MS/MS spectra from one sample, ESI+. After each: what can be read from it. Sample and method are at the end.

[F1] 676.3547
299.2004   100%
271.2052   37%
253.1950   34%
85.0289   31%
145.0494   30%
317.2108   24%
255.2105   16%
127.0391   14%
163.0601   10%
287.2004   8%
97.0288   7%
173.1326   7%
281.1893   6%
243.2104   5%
Ion C32H54NO14+, likely [M+NH4]+ of C32H50O14; structure open. Confidence 0.98. Observed at 308 s.
Peak assignments: 317.2108 C20H29O3+ | 299.2004 C20H27O2+ | 287.2004 C19H27O2+ | 281.1893 C20H25O+ | 271.2052 C19H27O+ | 255.2105 C19H27+ | 253.1950 C19H25+ | 243.2104 C18H27+ | 173.1326 C13H17+ | 163.0601 C6H11O5+ | 145.0494 C6H9O4+ | 127.0391 C6H7O3+ | 97.0288 C5H5O2+ | 85.0289 C4H5O2+

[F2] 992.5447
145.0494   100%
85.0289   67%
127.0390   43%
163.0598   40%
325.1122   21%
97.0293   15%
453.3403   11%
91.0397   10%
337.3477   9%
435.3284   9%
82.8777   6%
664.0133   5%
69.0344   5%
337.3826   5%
Ion C48H82NO20+, likely [M+NH4]+ of C48H78O20; structure open. Confidence 0.97. Observed at 309 s.
Peak assignments: 453.3403 C33H43N+• | 435.3284 C30H43O2+ | 337.3826 C24H49+ | 337.3477 C23H45O+ | 325.1122 C12H21O10+ | 163.0598 C6H11O5+ | 145.0494 C6H9O4+ | 127.0390 C6H7O3+ | 97.0293 C5H5O2+ | 91.0397 C3H7O3+ | 85.0289 C4H5O2+ | 69.0344 C4H5O+

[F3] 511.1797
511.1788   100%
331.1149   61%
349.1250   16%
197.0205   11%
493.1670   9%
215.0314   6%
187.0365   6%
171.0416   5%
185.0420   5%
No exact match. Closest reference: Asperulosidic acid, CC(=O)OCC1=CC(O)C2C(C(=O)O)=COC(OC3OC(CO)C(O)C(O)C3O)C12 ([M+Na]+ 455.1160), shifted by +56.0626 (+C4H8). Likely C22H32O12, observed as [M+Na]+. The scaffold is a hypothesis. Observed at 311 s.
Peak assignments: 511.1788 C22H32NaO12+ (precursor) | 493.1670 C22H30NaO11+ (loss of H2O) | 349.1250 C16H22NaO7+ | 331.1149 C16H20NaO6+ | 215.0314 C10H8NaO4+ | 197.0205 C10H6NaO3+ | 187.0365 C9H8NaO3+ | 185.0420 C6H10NaO5+ | 171.0416 C9H8NaO2+

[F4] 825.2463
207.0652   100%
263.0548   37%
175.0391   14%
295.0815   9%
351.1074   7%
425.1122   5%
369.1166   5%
No confident match or formula. Observed at 312 s.

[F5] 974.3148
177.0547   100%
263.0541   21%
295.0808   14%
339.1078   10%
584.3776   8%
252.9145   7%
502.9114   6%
No confident match or formula. Observed at 313 s.

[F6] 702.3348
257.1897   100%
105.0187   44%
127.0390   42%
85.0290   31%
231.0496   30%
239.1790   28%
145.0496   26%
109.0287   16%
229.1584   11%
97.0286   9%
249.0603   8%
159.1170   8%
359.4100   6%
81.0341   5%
Ion C33H52NO15+, likely [M+NH4]+ of C33H48O15; structure open. Likely class: Prenol lipids. Confidence 0.99. Observed at 317 s.
Peak assignments: 257.1897 C18H25O+ | 249.0603 C9H13O8+ | 239.1790 C18H23+ | 231.0496 C9H11O7+ | 229.1584 C16H21O+ | 159.1170 C12H15+ | 145.0496 C6H9O4+ | 127.0390 C6H7O3+ | 109.0287 C6H5O2+ | 105.0187 C3H5O4+ | 97.0286 C5H5O2+ | 85.0290 C4H5O2+ | 81.0341 C5H5O+

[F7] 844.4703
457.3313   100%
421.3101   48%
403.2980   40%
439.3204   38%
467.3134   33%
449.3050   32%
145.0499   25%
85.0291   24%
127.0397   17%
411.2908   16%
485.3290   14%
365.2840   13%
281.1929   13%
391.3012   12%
Ion C42H70NO16+, likely [M+NH4]+ of C42H66O16; structure open. Confidence 0.94. Observed at 318 s.
Peak assignments: 485.3290 C30H45O5+ | 457.3313 C29H45O4+ | 449.3050 C30H41O3+ | 439.3204 C29H43O3+ | 421.3101 C29H41O2+ | 411.2908 C27H39O3+ | 403.2980 C29H39O+ | 391.3012 C28H39O+ | 365.2840 C26H37O+ | 145.0499 C6H9O4+ | 127.0397 C6H7O3+ | 85.0291 C4H5O2+

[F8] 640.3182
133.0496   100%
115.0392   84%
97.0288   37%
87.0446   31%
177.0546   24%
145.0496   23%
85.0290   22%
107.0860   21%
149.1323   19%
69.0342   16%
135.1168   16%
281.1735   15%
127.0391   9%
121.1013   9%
Ion C28H50NO15+, likely [M+NH4]+ of C28H46O15; structure open. Confidence 0.94. Observed at 318 s.
Peak assignments: 177.0546 C10H9O3+ | 149.1323 C11H17+ | 145.0496 C6H9O4+ | 135.1168 C10H15+ | 133.0496 C5H9O4+ | 127.0391 C6H7O3+ | 121.1013 C9H13+ | 115.0392 C5H7O3+ | 107.0860 C8H11+ | 97.0288 C5H5O2+ | 87.0446 C4H7O2+ | 85.0290 C4H5O2+ | 69.0342 C4H5O+

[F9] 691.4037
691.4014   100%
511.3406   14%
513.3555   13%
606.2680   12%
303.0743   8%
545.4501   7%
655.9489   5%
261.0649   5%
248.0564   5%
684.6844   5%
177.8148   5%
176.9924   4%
No annotation. Observed at 320 s.

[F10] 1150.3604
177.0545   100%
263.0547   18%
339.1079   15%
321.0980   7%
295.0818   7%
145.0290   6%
No annotation. Observed at 322 s.

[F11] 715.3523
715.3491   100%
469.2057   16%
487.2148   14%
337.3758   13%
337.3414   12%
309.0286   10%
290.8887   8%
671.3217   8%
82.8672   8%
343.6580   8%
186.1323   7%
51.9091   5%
Unknown. Observed at 326 s.

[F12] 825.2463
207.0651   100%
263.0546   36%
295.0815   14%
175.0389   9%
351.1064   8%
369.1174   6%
No annotation. Observed at 327 s.

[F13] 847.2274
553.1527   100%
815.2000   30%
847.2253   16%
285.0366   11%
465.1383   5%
No annotation. Observed at 328 s.

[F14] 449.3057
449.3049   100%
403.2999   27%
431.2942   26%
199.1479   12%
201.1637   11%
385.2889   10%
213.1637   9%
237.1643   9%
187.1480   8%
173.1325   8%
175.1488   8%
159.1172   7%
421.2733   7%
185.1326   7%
Ion formula C30H41O3+; adduct and structure open. Confidence 1.00. Observed at 335 s.
Peak assignments: 449.3049 C30H41O3+ (precursor) | 431.2942 C30H39O2+ (loss of H2O) | 421.2733 C28H37O3+ (loss of C2H4) | 403.2999 C29H39O+ (loss of CH2O2) | 385.2889 C29H37+ (loss of CH2O2 + H2O) | 237.1643 C18H21+ | 213.1637 C16H21+ | 201.1637 C15H21+ | 199.1479 C15H19+ | 187.1480 C14H19+ | 185.1326 C14H17+ | 175.1488 C13H19+ | 173.1325 C13H17+ | 159.1172 C12H15+

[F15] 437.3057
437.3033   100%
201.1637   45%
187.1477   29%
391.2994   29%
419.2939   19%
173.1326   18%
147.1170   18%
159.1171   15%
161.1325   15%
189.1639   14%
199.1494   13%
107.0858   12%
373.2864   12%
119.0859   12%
Ion formula C29H41O3+; adduct and structure open. Confidence 1.00. Observed at 336 s.
Peak assignments: 437.3033 C29H41O3+ (precursor) | 419.2939 C29H39O2+ (loss of H2O) | 391.2994 C28H39O+ (loss of CH2O2) | 201.1637 C15H21+ | 199.1494 C15H19+ | 189.1639 C14H21+ | 187.1477 C14H19+ | 173.1326 C13H17+ | 161.1325 C12H17+ | 159.1171 C12H15+ | 147.1170 C11H15+ | 119.0859 C9H11+ | 107.0858 C8H11+

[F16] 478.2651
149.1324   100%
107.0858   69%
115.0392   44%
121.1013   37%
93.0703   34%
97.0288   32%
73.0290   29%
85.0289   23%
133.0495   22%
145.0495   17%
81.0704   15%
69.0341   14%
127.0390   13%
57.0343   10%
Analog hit: a known compound | CC1(C)C2CC=C(COC3OC(COC4OCC(O)(CO)C4O)C(O)C(O)C3O)C1C2 | [M+NH4]+ | delta +14.0157 | +CH2. So [M+NH4]+ of C22H36O10. Suggests one more CH2 (methylated form or homolog). The formula is firmer than the structure. Observed at 339 s.
Peak assignments: 149.1324 C11H17+ | 145.0495 C6H9O4+ | 133.0495 C5H9O4+ | 127.0390 C6H7O3+ | 121.1013 C9H13+ | 115.0392 C5H7O3+ | 107.0858 C8H11+ | 97.0288 C5H5O2+ | 93.0703 C7H9+ | 85.0289 C4H5O2+ | 81.0704 C6H9+ | 73.0290 C3H5O2+ | 69.0341 C4H5O+ | 57.0343 C3H5O+

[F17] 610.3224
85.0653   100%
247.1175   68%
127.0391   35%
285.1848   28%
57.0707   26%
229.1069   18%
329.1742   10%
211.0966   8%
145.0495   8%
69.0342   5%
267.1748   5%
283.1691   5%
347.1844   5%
Ion C31H48NO11+, likely [M+NH4]+ of C31H44O11; structure open. Likely class: Prenol lipids. Confidence 0.98. Observed at 342 s.
Peak assignments: 347.1844 C20H27O5+ | 329.1742 C20H25O4+ | 285.1848 C19H25O2+ | 283.1691 C19H23O2+ | 267.1748 C19H23O+ | 247.1175 C11H19O6+ | 229.1069 C11H17O5+ | 211.0966 C11H15O4+ | 145.0495 C6H9O4+ | 127.0391 C6H7O3+ | 85.0653 C5H9O+ | 69.0342 C4H5O+ | 57.0707 C4H9+

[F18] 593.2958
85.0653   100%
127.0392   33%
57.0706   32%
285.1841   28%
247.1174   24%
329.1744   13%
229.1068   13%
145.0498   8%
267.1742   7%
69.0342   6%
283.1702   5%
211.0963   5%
Ion formula C31H45O11+; adduct and structure open. Confidence 0.97. Observed at 343 s.
Peak assignments: 329.1744 C20H25O4+ | 285.1841 C19H25O2+ | 283.1702 C19H23O2+ | 267.1742 C19H23O+ | 247.1174 C11H19O6+ | 229.1068 C11H17O5+ | 211.0963 C11H15O4+ | 145.0498 C6H9O4+ | 127.0392 C6H7O3+ | 85.0653 C5H9O+ | 69.0342 C4H5O+ | 57.0706 C4H9+

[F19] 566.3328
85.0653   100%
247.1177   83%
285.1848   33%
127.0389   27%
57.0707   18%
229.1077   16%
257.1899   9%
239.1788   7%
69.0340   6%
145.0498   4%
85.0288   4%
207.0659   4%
Ion C30H48NO9+, likely [M+NH4]+ of C30H44O9; structure open. Likely class: Prenol lipids. Confidence 0.99. Observed at 343 s.
Peak assignments: 285.1848 C19H25O2+ | 257.1899 C18H25O+ | 247.1177 C11H19O6+ | 239.1788 C18H23+ | 229.1077 C11H17O5+ | 207.0659 C11H11O4+ | 145.0498 C6H9O4+ | 127.0389 C6H7O3+ | 85.0653 C5H9O+ | 85.0288 C4H5O2+ | 69.0340 C4H5O+ | 57.0707 C4H9+

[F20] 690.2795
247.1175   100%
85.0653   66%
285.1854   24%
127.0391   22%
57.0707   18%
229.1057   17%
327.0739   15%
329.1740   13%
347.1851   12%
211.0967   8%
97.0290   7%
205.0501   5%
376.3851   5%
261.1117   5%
Ion C31H48NO14S+, likely [M+NH4]+ of C31H44O14S; structure open. Likely class: Prenol lipids. Confidence 0.97. Observed at 344 s.
Peak assignments: 329.1740 C20H25O4+ | 327.0739 C11H19O9S+ | 285.1854 C19H25O2+ | 261.1117 C15H17O4+ | 247.1175 C11H19O6+ | 229.1057 C15H17S+ | 211.0967 C11H15O4+ | 205.0501 C11H9O4+ | 127.0391 C6H7O3+ | 97.0290 C5H5O2+ | 85.0653 C5H9O+ | 57.0707 C4H9+

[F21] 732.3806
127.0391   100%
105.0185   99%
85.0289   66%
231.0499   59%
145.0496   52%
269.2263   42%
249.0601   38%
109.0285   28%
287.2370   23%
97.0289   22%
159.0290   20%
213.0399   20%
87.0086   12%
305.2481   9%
Ion C35H58NO15+, likely [M+NH4]+ of C35H54O15; structure open. Confidence 0.94. Observed at 344 s.
Peak assignments: 305.2481 C20H33O2+ | 287.2370 C20H31O+ | 269.2263 C20H29+ | 249.0601 C9H13O8+ | 231.0499 C9H11O7+ | 213.0399 C9H9O6+ | 159.0290 C6H7O5+ | 145.0496 C6H9O4+ | 127.0391 C6H7O3+ | 109.0285 C6H5O2+ | 105.0185 C3H5O4+ | 97.0289 C5H5O2+ | 87.0086 C3H3O3+ | 85.0289 C4H5O2+

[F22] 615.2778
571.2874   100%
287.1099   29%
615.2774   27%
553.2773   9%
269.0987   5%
Ion C31H44NaO11+, likely [M+Na]+ of C31H44O11; structure open. Likely class: Prenol lipids. Confidence 0.98. Observed at 345 s.
Peak assignments: 615.2774 C31H44NaO11+ (precursor) | 571.2874 C30H44NaO9+ (loss of CO2) | 553.2773 C30H42NaO8+ (loss of CH2O3) | 287.1099 C11H20NaO7+ | 269.0987 C11H18NaO6+

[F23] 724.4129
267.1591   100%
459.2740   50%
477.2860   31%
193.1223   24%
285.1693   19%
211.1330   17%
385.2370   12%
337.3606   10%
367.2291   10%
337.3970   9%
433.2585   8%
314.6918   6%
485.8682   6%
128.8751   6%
Unassigned. Observed at 356 s.

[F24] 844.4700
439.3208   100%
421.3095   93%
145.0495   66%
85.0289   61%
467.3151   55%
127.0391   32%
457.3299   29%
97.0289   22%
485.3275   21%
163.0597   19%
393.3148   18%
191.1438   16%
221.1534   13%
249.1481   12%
[M+NH4]+ of C42H66O16; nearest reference CC1CCC2(C(=O)OC3OC(COC4OC(CO)C(O)C(O)C4O)C(O)C(O)C3O)CCC3(C)C(=CCC4C5(C)CCC(O)C(C)(C(=O)O)C5CCC43C)C2C1(C)O, or a close isomer. Observed at 357 s.
Peak assignments: 485.3275 C30H45O5+ | 467.3151 C30H43O4+ | 457.3299 C29H45O4+ | 439.3208 C29H43O3+ | 421.3095 C29H41O2+ | 393.3148 C28H41O+ | 221.1534 C14H21O2+ | 191.1438 C13H19O+ | 163.0597 C6H11O5+ | 145.0495 C6H9O4+ | 127.0391 C6H7O3+ | 97.0289 C5H5O2+ | 85.0289 C4H5O2+

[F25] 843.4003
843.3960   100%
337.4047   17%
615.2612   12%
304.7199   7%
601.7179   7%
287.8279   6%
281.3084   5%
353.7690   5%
No confident match or formula. Observed at 373 s.

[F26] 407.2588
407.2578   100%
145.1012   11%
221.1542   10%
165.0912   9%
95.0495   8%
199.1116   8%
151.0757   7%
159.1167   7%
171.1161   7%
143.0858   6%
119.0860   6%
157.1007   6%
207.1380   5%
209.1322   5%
Best ion formula, uncertain: C27H35O3+. Confidence 0.84. Observed at 393 s.
Peak assignments: 407.2578 C27H35O3+ (precursor) | 221.1542 C14H21O2+ | 209.1322 C16H17+ | 207.1380 C13H19O2+ | 199.1116 C14H15O+ | 171.1161 C13H15+ | 165.0912 C10H13O2+ | 159.1167 C12H15+ | 157.1007 C12H13+ | 151.0757 C9H11O2+ | 145.1012 C11H13+ | 143.0858 C11H11+ | 119.0860 C9H11+ | 95.0495 C6H7O+

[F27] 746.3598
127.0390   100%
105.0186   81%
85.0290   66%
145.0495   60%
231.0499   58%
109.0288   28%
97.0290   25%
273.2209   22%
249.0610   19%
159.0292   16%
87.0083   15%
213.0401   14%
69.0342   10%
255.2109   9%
Ion C35H56NO16+, likely [M+NH4]+ of C35H52O16; structure open. Likely class: Prenol lipids. Confidence 0.99. Observed at 397 s.
Candidates for C35H52O16 [M+NH4]+, with the chance of each: C=C1CC23CCC4C(C)(C(=O)OC5OC(COC(=O)CC(=O)O)C(O)C(O)C5O)CCCC4(C)C2CCC1(OC1OC(CO)C(O)C(O)C1O)C3: 0.44 | other: 0.56
Peak assignments: 273.2209 C19H29O+ | 255.2109 C19H27+ | 249.0610 C9H13O8+ | 231.0499 C9H11O7+ | 213.0401 C9H9O6+ | 159.0292 C6H7O5+ | 145.0495 C6H9O4+ | 127.0390 C6H7O3+ | 109.0288 C6H5O2+ | 105.0186 C3H5O4+ | 97.0290 C5H5O2+ | 87.0083 C3H3O3+ | 85.0290 C4H5O2+ | 69.0342 C4H5O+

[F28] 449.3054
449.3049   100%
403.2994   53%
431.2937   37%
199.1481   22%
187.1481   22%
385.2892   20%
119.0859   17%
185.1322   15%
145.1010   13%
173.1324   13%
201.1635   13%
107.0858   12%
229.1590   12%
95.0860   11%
Level 3: related to the [M+H]+ ion of Dysolenticin B, CC(C)=CC1C=C(C2CCC3(C)C4=CCC5C(C)(C)C(=O)CCC5(C)C4CCC23C)C(=O)O1, with -H2 (-2.0157 Da). Likely C30H40O3, observed as [M+H]+. Likely change: two fewer hydrogens (one more ring or double bond). The formula is firmer than the structure. Observed at 409 s.
Peak assignments: 449.3049 C30H41O3+ (precursor) | 431.2937 C30H39O2+ (loss of H2O) | 403.2994 C29H39O+ (loss of CH2O2) | 385.2892 C29H37+ (loss of CH2O2 + H2O) | 229.1590 C16H21O+ | 201.1635 C15H21+ | 199.1481 C15H19+ | 187.1481 C14H19+ | 185.1322 C14H17+ | 173.1324 C13H17+ | 145.1010 C11H13+ | 119.0859 C9H11+ | 107.0858 C8H11+

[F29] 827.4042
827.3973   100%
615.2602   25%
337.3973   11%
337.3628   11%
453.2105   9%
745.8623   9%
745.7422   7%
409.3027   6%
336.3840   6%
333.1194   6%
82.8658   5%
Unknown. Observed at 424 s.

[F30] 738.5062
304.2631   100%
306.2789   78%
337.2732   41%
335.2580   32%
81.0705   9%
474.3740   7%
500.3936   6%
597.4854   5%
Ion C41H73NO8P+, likely [M+H]+ of C41H72NO8P; structure open. Confidence 0.98. Observed at 436 s.
Candidates for C41H72NO8P [M+H]+, with the chance of each: CCC=CCC=CCC=CCCCCCCCC(=O)OCC(O)COP(=O)(O)OCCNC(=O)CCCCCCCC=CCC=CCCCCC: 0.30 | other: 0.70
Peak assignments: 337.2732 C21H37O3+ | 335.2580 C21H35O3+ | 306.2789 C20H36NO+ | 304.2631 C20H34NO+ | 81.0705 C6H9+

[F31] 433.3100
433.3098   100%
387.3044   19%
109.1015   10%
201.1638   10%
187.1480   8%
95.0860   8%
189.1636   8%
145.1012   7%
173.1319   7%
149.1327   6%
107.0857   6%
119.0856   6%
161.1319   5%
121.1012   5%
Ion formula C30H41O2+; adduct and structure open. Confidence 1.00. Observed at 442 s.
Peak assignments: 433.3098 C30H41O2+ (precursor) | 387.3044 C29H39+ (loss of CH2O2) | 201.1638 C15H21+ | 189.1636 C14H21+ | 187.1480 C14H19+ | 173.1319 C13H17+ | 161.1319 C12H17+ | 149.1327 C11H17+ | 145.1012 C11H13+ | 121.1012 C9H13+ | 119.0856 C9H11+ | 109.1015 C8H13+ | 107.0857 C8H11+ | 95.0860 C7H11+

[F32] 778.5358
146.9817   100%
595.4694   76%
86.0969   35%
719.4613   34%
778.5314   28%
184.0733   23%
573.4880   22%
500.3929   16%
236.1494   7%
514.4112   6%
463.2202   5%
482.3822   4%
Ion C42H78NNaO8P+, likely [M+Na]+ of C42H78NO8P; structure open. Confidence 0.97. Observed at 460 s.
Peak assignments: 778.5314 C42H78NNaO8P+ (precursor) | 719.4613 C39H69NaO8P+ (loss of C3H9N) | 236.1494 C10H22NO5+ | 146.9817 C2H5NaO4P+ | 86.0969 C5H12N+

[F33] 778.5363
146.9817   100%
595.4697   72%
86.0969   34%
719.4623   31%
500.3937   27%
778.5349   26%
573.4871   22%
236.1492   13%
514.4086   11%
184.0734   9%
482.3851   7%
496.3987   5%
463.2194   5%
Ion C42H78NNaO8P+, likely [M+Na]+ of C42H78NO8P; structure open. Confidence 0.97. Observed at 496 s.
Peak assignments: 778.5349 C42H78NNaO8P+ (precursor) | 719.4623 C39H69NaO8P+ (loss of C3H9N) | 482.3851 C28H52NO5+ | 236.1492 C10H22NO5+ | 146.9817 C2H5NaO4P+ | 86.0969 C5H12N+

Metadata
Source: Pentas
Acquired on: Orbitrap Fusion
Setting: botanical garden, adult live plants
Material: leaf
Study: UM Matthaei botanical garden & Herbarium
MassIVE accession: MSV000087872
